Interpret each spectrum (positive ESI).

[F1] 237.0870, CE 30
(70.0652,0.67) <C4H8N+> / (72.0809,0.48) / (84.0809,0.47) <C5H10N+> / (86.0966,0.77) / (110.0715,0.54) / (120.0810,0.74) <C8H10N+> /
(146.0603,1.00) <C9H8NO+ loss of C2H5NO3> / (166.0866,0.79) <C9H12NO2+ loss of C2HNO2> / (173.0923,0.59) / (219.1134,0.53)
Annotation: Ion formula probably C11H13N2O4+. (p = 0.81).
Structure candidates for C11H12N2O4 [M+H]+, most likely first: Formylkynurenine, NC(CC(=O)c1ccccc1NC=O)C(=O)O (16%); NC(=O)C(=O)NC(Cc1ccccc1)C(=O)O (in silico) (5%); something else (79%)

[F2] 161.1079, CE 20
(44.0496,0.04) <C2H6N+> / (47.0231,0.02) / (70.0652,0.04) <C4H8N+ loss of C6H5N> / (84.0809,0.02) <C5H10N+ loss of C5H3N> / (94.0289,0.03) / (116.0708,0.06) /
(119.0689,0.02) / (120.0812,0.03) <C8H10N+ loss of C2H3N> / (144.0812,0.10) <C10H10N+ loss of NH3> / (161.1076,1.00) <C10H13N2+ (precursor)>
Annotation: Composition C10H13N2+; not identified further. (p = 0.92).

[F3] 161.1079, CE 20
(45.9252,0.02) / (120.0811,0.12) <C8H10N+ loss of C2H3N> / (133.0762,0.02) <C8H9N2+ loss of C2H4> / (144.0812,0.06) <C10H10N+ loss of NH3> / (145.8714,0.02) / (153.9406,0.02) /
(161.1077,1.00) <C10H13N2+ (precursor)>
Annotation: Composition C10H13N2+; not identified further. (p = 0.92).

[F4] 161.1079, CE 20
(82.0000,0.02) / (108.0643,0.02) / (120.0811,0.18) <C8H10N+ loss of C2H3N> / (123.9437,0.02) / (144.0811,0.06) <C10H10N+ loss of NH3> / (153.8767,0.03) /
(161.1077,1.00) <C10H13N2+ (precursor)>
Annotation: Composition C10H13N2+; not identified further. (p = 0.91).

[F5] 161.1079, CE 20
(48.8983,0.02) / (116.0708,0.02) / (120.0810,0.15) <C8H10N+ loss of C2H3N> / (143.9201,0.02) / (144.0811,0.05) <C10H10N+ loss of NH3> / (153.8034,0.03) /
(161.1077,1.00) <C10H13N2+ (precursor)>
Annotation: Composition C10H13N2+; not identified further. (p = 0.90).

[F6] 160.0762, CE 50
(61.0110,0.05) / (86.0967,0.10) / (114.1281,0.05) / (118.0653,0.16) <C8H8N+ loss of C2H2O> / (130.0654,0.08) <C9H8N+ loss of CH2O> / (132.0811,0.26) <C9H10N+ loss of CO> /
(133.0846,0.12) / (142.0655,0.07) <C10H8N+ loss of H2O> / (143.0608,0.11) / (160.0761,1.00) <C10H10NO+ (precursor)>
Annotation: Likely formula C10H9NO ([M+H]+, ion C10H10NO+). (p = 0.95).
Structure candidates for C10H9NO [M+H]+, most likely first: Indole-3-acetaldehyde, O=CCc1c[nH]c2ccccc12 (47%); something else (53%)

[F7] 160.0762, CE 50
(82.0289,0.04) <C4H4NO+ loss of C6H6> / (115.0546,0.06) <C9H7+ loss of CH3NO> / (117.0704,0.05) <C9H9+ loss of HNCO> / (118.0654,0.08) <C8H8N+ loss of C2H2O> / (130.0654,0.07) <C9H8N+ loss of CH2O> / (131.0688,0.05) /
(132.0811,0.31) <C9H10N+ loss of CO> / (133.0846,0.05) / (142.0656,0.05) <C10H8N+ loss of H2O> / (160.0761,1.00) <C10H10NO+ (precursor)>
Annotation: Composition C10H10NO+; not identified further. (p = 1.00).

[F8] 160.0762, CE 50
(114.1276,0.04) / (115.0546,0.07) <C9H7+ loss of CH3NO> / (115.0951,0.05) / (118.0655,0.06) <C8H8N+ loss of C2H2O> / (130.0652,0.07) <C9H8N+ loss of CH2O> / (131.0684,0.04) /
(132.0811,0.28) <C9H10N+ loss of CO> / (133.0845,0.07) / (142.0654,0.04) <C10H8N+ loss of H2O> / (160.0761,1.00) <C10H10NO+ (precursor)>
Annotation: Composition C10H10NO+; not identified further. (p = 1.00).

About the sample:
Source: Bacteroides uniformis
Mass spectrometer: Thermo Orbitrap Exploris 480
Preparation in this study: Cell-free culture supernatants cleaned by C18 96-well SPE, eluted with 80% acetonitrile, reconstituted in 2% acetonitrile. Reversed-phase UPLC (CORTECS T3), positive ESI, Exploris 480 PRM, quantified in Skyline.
Sample: material: culture supernatant; medium: tryptic soy broth; strain: strain D3; sample source: Human gut bacteria; condition: Control
Title: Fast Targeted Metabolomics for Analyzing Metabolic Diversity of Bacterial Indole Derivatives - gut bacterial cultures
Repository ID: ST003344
